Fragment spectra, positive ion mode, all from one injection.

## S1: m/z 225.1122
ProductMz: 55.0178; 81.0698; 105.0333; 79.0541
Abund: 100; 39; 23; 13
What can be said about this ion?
Ion formula C12H17O4+; adduct and structure open. Confidence 0.99. Elutes at 2327 s.
Peak assignments: 55.0178 C3H3O+ (C9H14O3 lost); 79.0541 C6H7+ (C6H10O4 lost); 81.0698 C6H9+ (C6H8O4 lost); 105.0333 C7H5O+ (C5H12O3 lost)

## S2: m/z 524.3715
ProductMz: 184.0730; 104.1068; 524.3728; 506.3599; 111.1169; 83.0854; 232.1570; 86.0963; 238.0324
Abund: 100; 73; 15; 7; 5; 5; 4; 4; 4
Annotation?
Fragments are those of a lysophosphatidylcholine. Mass fits LPC 18:0, C26H54NO7P, as [M+H]+. Elutes at 2322 s.
Peak assignments: 83.0854 C6H11+; 86.0963 C5H12N+; 104.1068 C5H14NO+; 111.1169 C8H15+; 184.0730 C5H15NO4P+; 506.3599 C26H53NO6P+ (H2O lost); 524.3728 precursor

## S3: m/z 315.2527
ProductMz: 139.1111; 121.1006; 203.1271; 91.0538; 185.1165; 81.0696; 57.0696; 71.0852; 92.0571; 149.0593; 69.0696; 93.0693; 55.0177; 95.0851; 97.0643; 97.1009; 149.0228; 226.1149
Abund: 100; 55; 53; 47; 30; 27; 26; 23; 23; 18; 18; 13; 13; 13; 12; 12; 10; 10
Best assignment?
C18H34O4, [M+H]+: Dibutyl sebacate or an isomer (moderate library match). CCCCOC(=O)CCCCCCCCC(=O)OCCCC. Elutes at 2323 s.
Peak assignments: 55.0177 C3H3O+; 57.0696 C4H9+; 69.0696 C5H9+; 81.0696 C6H9+; 91.0538 C7H7+; 93.0693 C7H9+; 95.0851 C7H11+; 97.0643 C6H9O+; 97.1009 C7H13+; 121.1006 C9H13+ (C9H22O4 lost); 139.1111 C9H15O+ (C9H20O3 lost); 185.1165 C10H17O3+ (C8H18O lost); 203.1271 C10H19O4+ (C8H16 lost)

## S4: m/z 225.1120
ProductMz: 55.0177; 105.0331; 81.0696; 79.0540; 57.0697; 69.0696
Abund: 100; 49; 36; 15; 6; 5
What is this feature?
Likely formula C12H16O4 ([M+H]+, ion C12H17O4+). Confidence 0.92. Elutes at 2315 s.
Peak assignments: 55.0177 C3H3O+ (C9H14O3 lost); 57.0697 C4H9+ (C8H8O4 lost); 69.0696 C5H9+ (C7H8O4 lost); 79.0540 C6H7+ (C6H10O4 lost); 81.0696 C6H9+ (C6H8O4 lost); 105.0331 C7H5O+ (C5H12O3 lost)
Structure candidates for C12H16O4 [M+H]+, most likely first: (2-prop-2-enoyloxycyclohexyl) prop-2-enoate, C=CC(=O)OC1CCCCC1OC(=O)C=C 0.10; (4-prop-2-enoyloxycyclohexyl) prop-2-enoate, C=CC(=O)OC1CCC(OC(=O)C=C)CC1 0.08; (3-prop-2-enoyloxycyclohexyl) prop-2-enoate, C=CC(=O)OC1CCCC(OC(=O)C=C)C1 0.03; none of these 0.79

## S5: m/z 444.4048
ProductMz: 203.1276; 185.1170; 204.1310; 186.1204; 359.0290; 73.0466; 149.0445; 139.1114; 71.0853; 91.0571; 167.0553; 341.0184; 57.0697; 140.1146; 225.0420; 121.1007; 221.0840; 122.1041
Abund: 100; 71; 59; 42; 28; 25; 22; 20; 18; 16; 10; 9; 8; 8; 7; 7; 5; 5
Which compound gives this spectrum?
Likely formula C26H50O4 ([M+NH4]+, ion C26H54NO4+). Likely class: Fatty Acyls. Confidence 0.99. Elutes at 2316 s.
Peak assignments: 57.0697 C4H9+; 71.0853 C5H11+; 121.1007 C9H13+; 139.1114 C9H15O+; 185.1170 C10H17O3+; 203.1276 C10H19O4+
Structure candidates for C26H50O4 [M+NH4]+, most likely first: bis (2ethylhexyl) sebacate, CCCCC(CC)COC(=O)CCCCCCCCC(=O)OCC(CC)CCCC 0.30; Dioctyl sebacate, CCCCCCCCOC(=O)CCCCCCCCC(=O)OCCCCCCCC 0.07; none of these 0.63

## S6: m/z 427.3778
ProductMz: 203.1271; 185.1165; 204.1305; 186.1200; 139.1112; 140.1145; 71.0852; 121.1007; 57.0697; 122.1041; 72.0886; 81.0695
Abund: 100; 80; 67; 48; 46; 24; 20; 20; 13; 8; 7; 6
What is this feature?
Likely formula C26H50O4 ([M+H]+, ion C26H51O4+). Confidence 0.99. Elutes at 2332 s.
Peak assignments: 57.0697 C4H9+; 71.0852 C5H11+; 81.0695 C6H9+; 121.1007 C9H13+; 139.1112 C9H15O+; 185.1165 C10H17O3+; 203.1271 C10H19O4+
Structure candidates for C26H50O4 [M+H]+, most likely first: bis (2ethylhexyl) sebacate, CCCCC(CC)COC(=O)CCCCCCCCC(=O)OCC(CC)CCCC 0.10; Dioctyl sebacate, CCCCCCCCOC(=O)CCCCCCCCC(=O)OCCCCCCCC 0.10; bis(6-methylheptyl) decanedioate, CC(C)CCCCCOC(=O)CCCCCCCCC(=O)OCCCCCC(C)C 0.03; none of these 0.77

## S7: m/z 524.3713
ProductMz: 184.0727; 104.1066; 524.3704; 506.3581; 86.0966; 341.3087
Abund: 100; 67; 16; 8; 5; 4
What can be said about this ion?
LPC 18:0, C26H54NO7P, [M+H]+; lysophosphatidylcholine by its class-specific fragments. Branching and the place of the chain on the backbone are not determined. Elutes at 2310 s.
Peak assignments: 86.0966 C5H12N+; 104.1066 C5H14NO+; 184.0727 C5H15NO4P+; 506.3581 C26H53NO6P+ (H2O lost); 524.3704 precursor

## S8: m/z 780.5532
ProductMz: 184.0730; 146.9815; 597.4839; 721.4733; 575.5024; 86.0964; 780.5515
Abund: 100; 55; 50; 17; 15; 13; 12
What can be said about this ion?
Ion formula C42H80NNaO8P+; adduct and structure open. Confidence 0.99. Elutes at 2323 s.
Peak assignments: 86.0964 C5H12N+; 146.9815 C2H5NaO4P+; 575.5024 C37H67O4+; 721.4733 C39H71NaO8P+ (C3H9N lost); 780.5515 precursor

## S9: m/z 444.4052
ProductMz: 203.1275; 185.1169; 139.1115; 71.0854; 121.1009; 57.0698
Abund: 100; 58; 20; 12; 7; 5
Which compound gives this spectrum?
Ion formula C26H54NO4+; adduct and structure open. Confidence 1.00. Elutes at 2328 s.
Peak assignments: 57.0698 C4H9+; 71.0854 C5H11+; 121.1009 C9H13+; 139.1115 C9H15O+; 185.1169 C10H17O3+; 203.1275 C10H19O4+

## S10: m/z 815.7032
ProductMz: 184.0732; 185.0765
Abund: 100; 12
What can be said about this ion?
[M+H]+ of SM 42:1;O2, C47H95N2O6P (rule-based lipid annotation). Only the total of carbons and double bonds is known. Elutes at 2328 s.
Peak assignments: 184.0732 C5H15NO4P+

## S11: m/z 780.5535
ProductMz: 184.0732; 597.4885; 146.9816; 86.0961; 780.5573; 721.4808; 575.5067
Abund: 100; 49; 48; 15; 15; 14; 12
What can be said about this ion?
Ion formula C42H80NNaO8P+; adduct and structure open. Likely class: Glycerophospholipids. Confidence 0.99. Elutes at 2310 s.
Peak assignments: 86.0961 C5H12N+; 146.9816 C2H5NaO4P+; 780.5573 precursor

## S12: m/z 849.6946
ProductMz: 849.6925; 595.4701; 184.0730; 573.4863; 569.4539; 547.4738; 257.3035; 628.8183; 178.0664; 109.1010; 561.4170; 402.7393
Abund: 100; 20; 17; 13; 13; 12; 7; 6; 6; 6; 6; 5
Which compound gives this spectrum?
No annotation. Elutes at 2336 s.

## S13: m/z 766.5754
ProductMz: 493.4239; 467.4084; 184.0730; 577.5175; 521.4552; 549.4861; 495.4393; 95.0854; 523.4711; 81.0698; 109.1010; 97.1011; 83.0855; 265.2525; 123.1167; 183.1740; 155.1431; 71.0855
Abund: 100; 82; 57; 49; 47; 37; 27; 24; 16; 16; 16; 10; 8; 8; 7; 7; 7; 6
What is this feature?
Level 3: PC O-36:5 | C44H80NO7P | [M+H]+. Elutes at 2321 s.
Peak assignments: 71.0855 C5H11+; 81.0698 C6H9+; 83.0855 C6H11+; 95.0854 C7H11+; 97.1011 C7H13+; 109.1010 C8H13+; 123.1167 C9H15+; 155.1431 C10H19O+; 183.1740 C12H23O+; 184.0730 C5H15NO4P+; 265.2525 C18H33O+; 467.4084 C29H55O4+; 493.4239 C31H57O4+; 495.4393 C31H59O4+; 521.4552 C33H61O4+; 523.4711 C33H63O4+; 549.4861 C35H65O4+; 577.5175 C37H69O4+ (C7H12NO3P lost)

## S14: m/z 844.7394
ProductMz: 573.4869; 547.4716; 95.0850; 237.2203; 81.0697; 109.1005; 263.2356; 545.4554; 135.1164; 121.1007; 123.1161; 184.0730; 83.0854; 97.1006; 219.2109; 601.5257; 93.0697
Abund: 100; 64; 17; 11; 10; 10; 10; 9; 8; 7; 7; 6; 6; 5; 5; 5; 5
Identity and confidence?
Level 3: TG 50:4 | C53H94O6 | [M+NH4]+. Elutes at 2331 s.
Peak assignments: 81.0697 C6H9+; 83.0854 C6H11+; 93.0697 C7H9+; 95.0850 C7H11+; 97.1006 C7H13+; 109.1005 C8H13+; 121.1007 C9H13+; 123.1161 C9H15+; 135.1164 C10H15+; 219.2109 C16H27+; 237.2203 C16H29O+; 263.2356 C18H31O+; 545.4554 C35H61O4+; 547.4716 C35H63O4+; 573.4869 C37H65O4+

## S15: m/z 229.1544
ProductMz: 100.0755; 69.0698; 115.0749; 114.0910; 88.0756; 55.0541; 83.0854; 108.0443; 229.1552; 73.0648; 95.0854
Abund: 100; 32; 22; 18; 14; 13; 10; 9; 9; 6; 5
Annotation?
Tentative composition C11H21N2O3+. Confidence 0.81. Elutes at 2327 s.
Peak assignments: 55.0541 C4H7+ (C7H14N2O3 lost); 69.0698 C5H9+ (C6H12N2O3 lost); 73.0648 C4H9O+ (C7H12N2O2 lost); 83.0854 C6H11+ (C5H10N2O3 lost); 88.0756 C4H10NO+ (C7H11NO2 lost); 95.0854 C7H11+ (C4H10N2O3 lost); 100.0755 C5H10NO+ (C6H11NO2 lost); 108.0443 C6H6NO+ (C5H15NO2 lost); 114.0910 C6H12NO+ (C5H9NO2 lost); 115.0749 C6H11O2+ (C5H10N2O lost); 229.1552 precursor

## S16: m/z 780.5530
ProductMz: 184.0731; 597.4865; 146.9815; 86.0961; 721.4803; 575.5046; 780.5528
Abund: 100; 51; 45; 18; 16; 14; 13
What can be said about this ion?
Ion formula C42H80NNaO8P+; adduct and structure open. Confidence 0.99. Elutes at 2335 s.
Peak assignments: 86.0961 C5H12N+; 146.9815 C2H5NaO4P+; 575.5046 C40H65NO+•; 597.4865 C39H65O4+ (C3H15NNaO4P lost); 780.5528 precursor

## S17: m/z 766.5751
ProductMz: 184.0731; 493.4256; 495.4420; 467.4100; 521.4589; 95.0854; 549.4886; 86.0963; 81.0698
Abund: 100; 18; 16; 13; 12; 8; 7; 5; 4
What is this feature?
ether phosphatidylcholine; PC O-36:5; C44H80NO7P; [M+H]+. Sum composition; the individual chains are not resolved. Elutes at 2336 s.
Peak assignments: 81.0698 C6H9+; 86.0963 C5H12N+; 95.0854 C7H11+; 184.0731 C5H15NO4P+; 467.4100 C32H53NO+•; 495.4420 C34H57NO+•; 521.4589 C36H59NO+•

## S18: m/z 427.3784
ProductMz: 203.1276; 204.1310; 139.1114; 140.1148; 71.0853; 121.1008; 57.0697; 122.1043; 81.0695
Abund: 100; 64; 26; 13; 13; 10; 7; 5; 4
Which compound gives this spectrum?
Likely formula C26H50O4 ([M+H]+, ion C26H51O4+). Confidence 0.99. Elutes at 2319 s.
Peak assignments: 57.0697 C4H9+; 71.0853 C5H11+; 81.0695 C6H9+; 121.1008 C9H13+; 139.1114 C9H15O+; 203.1276 C10H19O4+
Structure candidates for C26H50O4 [M+H]+, most likely first: bis (2ethylhexyl) sebacate, CCCCC(CC)COC(=O)CCCCCCCCC(=O)OCC(CC)CCCC 0.30; Dioctyl sebacate, CCCCCCCCOC(=O)CCCCCCCCC(=O)OCCCCCCCC 0.18; bis(6-methylheptyl) decanedioate, CC(C)CCCCCOC(=O)CCCCCCCCC(=O)OCCCCCC(C)C 0.05; bis(2-ethylhexyl) 2-ethyloctanedioate, CCCCC(CC)COC(=O)CCCCCC(CC)C(=O)OCC(CC)CCCC 0.04; none of these 0.43

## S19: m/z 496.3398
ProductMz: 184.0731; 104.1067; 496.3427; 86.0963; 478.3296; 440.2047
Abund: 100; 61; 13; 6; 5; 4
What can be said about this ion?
Lipid: LPC 16:0 (C24H50NO7P, [M+H]+). Branching and the place of the chain on the backbone are not determined. Elutes at 2329 s.
Peak assignments: 86.0963 C5H12N+; 104.1067 C5H14NO+; 184.0731 C5H15NO4P+; 478.3296 C24H49NO6P+ (H2O lost); 496.3427 precursor

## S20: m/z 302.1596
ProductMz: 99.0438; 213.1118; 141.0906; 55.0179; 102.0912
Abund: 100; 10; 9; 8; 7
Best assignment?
Ion formula C14H24NO6+; adduct and structure open. Confidence 0.99. Elutes at 2327 s.
Peak assignments: 55.0179 C3H3O+; 99.0438 C5H7O2+; 141.0906 C8H13O2+ (C6H11NO4 lost); 213.1118 C11H17O4+ (C3H7NO2 lost)

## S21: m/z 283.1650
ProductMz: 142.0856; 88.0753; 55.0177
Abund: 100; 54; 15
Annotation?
Tentative composition C14H23N2O4+. Confidence 0.74. Elutes at 2309 s.
Peak assignments: 55.0177 C3H3O+; 88.0753 C4H10NO+ (C10H13NO3 lost); 142.0856 C7H12NO2+ (C7H11NO2 lost)

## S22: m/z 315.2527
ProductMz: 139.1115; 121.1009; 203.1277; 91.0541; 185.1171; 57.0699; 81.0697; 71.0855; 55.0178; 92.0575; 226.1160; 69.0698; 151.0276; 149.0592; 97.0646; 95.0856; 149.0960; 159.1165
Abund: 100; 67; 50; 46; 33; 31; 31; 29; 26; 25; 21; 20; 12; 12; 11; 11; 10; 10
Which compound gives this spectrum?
C18H34O4, [M+H]+: Dibutyl sebacate or an isomer (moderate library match). CCCCOC(=O)CCCCCCCCC(=O)OCCCC. Elutes at 2335 s.
Peak assignments: 55.0178 C3H3O+; 57.0699 C4H9+; 69.0698 C5H9+; 81.0697 C6H9+; 91.0541 C7H7+; 95.0856 C7H11+; 97.0646 C6H9O+; 121.1009 C9H13+ (C9H22O4 lost); 139.1115 C9H15O+ (C9H20O3 lost); 149.0960 C10H13O+ (C8H22O3 lost); 185.1171 C10H17O3+ (C8H18O lost); 203.1277 C10H19O4+ (C8H16 lost)

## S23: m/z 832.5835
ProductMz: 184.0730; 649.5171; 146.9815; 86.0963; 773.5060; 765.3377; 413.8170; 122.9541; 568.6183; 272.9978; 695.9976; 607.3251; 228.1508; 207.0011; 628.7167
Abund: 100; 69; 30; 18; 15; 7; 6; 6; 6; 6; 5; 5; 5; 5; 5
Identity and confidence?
Ion formula C46H84NNaO8P+; adduct and structure open. Confidence 0.97. Elutes at 2312 s.
Peak assignments: 86.0963 C5H12N+; 146.9815 C2H5NaO4P+; 773.5060 C43H75NaO8P+ (C3H9N lost)

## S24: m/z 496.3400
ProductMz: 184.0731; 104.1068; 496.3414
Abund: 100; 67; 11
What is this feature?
Lipid: LPC 16:0 (C24H50NO7P, [M+H]+). Elutes at 2313 s.
Peak assignments: 104.1068 C5H14NO+; 184.0731 C5H15NO4P+; 496.3414 precursor

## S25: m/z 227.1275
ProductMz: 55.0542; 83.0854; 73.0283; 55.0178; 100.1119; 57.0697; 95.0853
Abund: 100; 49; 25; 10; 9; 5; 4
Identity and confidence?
Likely formula C12H18O4 ([M+H]+, ion C12H19O4+). Confidence 0.98. Elutes at 2316 s.
Peak assignments: 55.0178 C3H3O+ (C9H16O3 lost); 55.0542 C4H7+ (C8H12O4 lost); 57.0697 C4H9+ (C8H10O4 lost); 73.0283 C3H5O2+ (C9H14O2 lost); 83.0854 C6H11+ (C6H8O4 lost); 95.0853 C7H11+ (C5H8O4 lost)
Structure candidates for C12H18O4 [M+H]+, most likely first: 1,6-Bis(acryloyloxy)hexane, C=CC(=O)OCCCCCCOC(=O)C=C 0.48; (3-methyl-5-prop-2-enoyloxypentyl) prop-2-enoate, C=CC(=O)OCCC(C)CCOC(=O)C=C 0.07; 2-prop-2-enoyloxyhexyl prop-2-enoate, C=CC(=O)OCC(CCCC)OC(=O)C=C 0.04; 5-prop-2-enoyloxyhexyl prop-2-enoate, C=CC(=O)OCCCCC(C)OC(=O)C=C 0.04; none of these 0.37

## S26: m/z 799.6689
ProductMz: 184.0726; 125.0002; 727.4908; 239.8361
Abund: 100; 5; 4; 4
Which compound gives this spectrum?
Lipid: SM 41:2;O2 (C46H91N2O6P, [M+H]+). Elutes at 2325 s.
Peak assignments: 125.0002 C2H6O4P+; 184.0726 C5H15NO4P+

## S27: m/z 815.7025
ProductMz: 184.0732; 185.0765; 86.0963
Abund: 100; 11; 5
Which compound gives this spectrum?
[M+H]+ of SM 42:1;O2, C47H95N2O6P (rule-based lipid annotation). Only the total of carbons and double bonds is known. Elutes at 2316 s.
Peak assignments: 86.0963 C5H12N+; 184.0732 C5H15NO4P+

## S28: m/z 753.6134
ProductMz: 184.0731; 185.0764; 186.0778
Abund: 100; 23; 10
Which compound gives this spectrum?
No annotation. Elutes at 2333 s.

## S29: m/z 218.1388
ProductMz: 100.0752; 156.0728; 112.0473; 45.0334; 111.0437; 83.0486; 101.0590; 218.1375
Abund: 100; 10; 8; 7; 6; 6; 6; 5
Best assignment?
Ion formula C10H20NO4+; adduct and structure open. Confidence 1.00. Elutes at 2328 s.
Peak assignments: 45.0334 C2H5O+ (C8H15NO3 lost); 83.0486 C5H7O+ (C5H13NO3 lost); 100.0752 C5H10NO+ (C5H10O3 lost); 101.0590 C5H9O2+ (C5H11NO2 lost); 111.0437 C6H7O2+ (C4H13NO2 lost); 218.1375 precursor

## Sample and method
Source: Homo sapiens
Instrument: Orbitrap Eclipse
Study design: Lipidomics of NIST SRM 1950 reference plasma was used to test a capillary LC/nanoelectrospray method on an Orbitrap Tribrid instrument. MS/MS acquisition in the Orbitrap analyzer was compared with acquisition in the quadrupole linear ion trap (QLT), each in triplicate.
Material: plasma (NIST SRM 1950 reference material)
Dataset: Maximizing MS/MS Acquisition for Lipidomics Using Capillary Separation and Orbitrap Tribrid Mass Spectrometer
Tags: lipidomics, nanoLC, tribrid instrument
